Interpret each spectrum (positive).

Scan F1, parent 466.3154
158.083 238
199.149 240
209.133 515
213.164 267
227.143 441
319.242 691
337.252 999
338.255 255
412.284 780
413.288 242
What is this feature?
Tentative: glycocholic acid (C26H43NO6, [M+H]+), CC(CCC(=O)NCC(=O)O)C1CCC2C3C(O)CC4CC(O)CCC4(C)C3CC(O)C12C, or a close isomer. tR 9.9 min.
Peaks:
- m/z 412.284 C26H38NO3+ (loss of 3 H2O)
- m/z 337.252 C24H33O+
- m/z 319.242 C24H31+
- m/z 227.143 C16H19O+
- m/z 213.164 C16H21+
- m/z 209.133 C16H17+
- m/z 199.149 C15H19+
- m/z 158.083 C7H12NO3+

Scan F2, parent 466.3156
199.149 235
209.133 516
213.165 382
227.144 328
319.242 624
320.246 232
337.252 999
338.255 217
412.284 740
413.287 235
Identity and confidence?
C26H43NO6, [M+H]+: glycocholic acid or an isomer (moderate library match). CC(CCC(=O)NCC(=O)O)C1CCC2C3C(O)CC4CC(O)CCC4(C)C3CC(O)C12C The isomer glycohyocholic acid (CC(CCC(=O)NCC(=O)O)C1CCC2C3C(O)C(O)C4CC(O)CCC4(C)C3CCC12C) fits about as well. tR 9.9 min.
Peaks:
- m/z 412.284 C26H38NO3+ (loss of 3 H2O)
- m/z 337.252 C24H33O+
- m/z 319.242 C24H31+
- m/z 227.144 C16H19O+
- m/z 213.165 C16H21+
- m/z 209.133 C16H17+
- m/z 199.149 C15H19+

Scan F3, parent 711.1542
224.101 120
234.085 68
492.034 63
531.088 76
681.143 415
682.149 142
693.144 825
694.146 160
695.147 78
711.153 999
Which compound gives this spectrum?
Formula C26H31FN2O20 ([M+H]+), rings plus double bonds: 12. No structure assigned. tR 3.7 min.
Peaks:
- m/z 711.153 C26H32FN2O20+ precursor
- m/z 693.144 C26H30FN2O19+ (loss of H2O)
- m/z 681.143 C25H30FN2O19+ (loss of CH2O)

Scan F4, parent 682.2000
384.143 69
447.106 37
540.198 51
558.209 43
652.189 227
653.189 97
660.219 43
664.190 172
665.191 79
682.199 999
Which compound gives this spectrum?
The ion is best explained as C28H35F3NO15+. tR 3.1 min.
Peaks:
- m/z 682.199 C28H35F3NO15+ precursor
- m/z 664.190 C28H33F3NO14+ (loss of H2O)
- m/z 652.189 C27H33F3NO14+ (loss of CH2O)
- m/z 447.106 C19H21F2O10+

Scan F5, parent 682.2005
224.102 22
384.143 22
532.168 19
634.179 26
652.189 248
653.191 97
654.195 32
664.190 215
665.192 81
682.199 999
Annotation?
Best formula C28H32FN5O14 as [M+H]+; not identified further. tR 3.1 min.
Peaks:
- m/z 682.199 C28H33FN5O14+ precursor
- m/z 664.190 C28H31FN5O13+ (loss of H2O)
- m/z 652.189 C27H31FN5O13+ (loss of CH2O)
- m/z 634.179 C27H29FN5O12+ (loss of CH4O2)

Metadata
Organism or sample type: Streptomyces
MS platform: Bruker maXis ESI Quadrupole TOF
Study design: Extracts of many Streptomyces strains, mostly insect-associated, were profiled by untargeted LC-MS metabolomics to compare chemical diversity. Each run is a different strain grown on agar, so the design is a strain survey without defined replicate groups.
Preparation in this study: Strains grown on YPM agar up to 14 days; agar cores extracted with MeOH, SPE (Evolute ABN), C18 UPLC with water/MeOH 0.1% formic acid gradient, Bruker maXis Q-TOF positive ESI, m/z 150-1550.
Medium: YPM agar
Extract: methanol, solid phase extraction
Material: agar culture extract
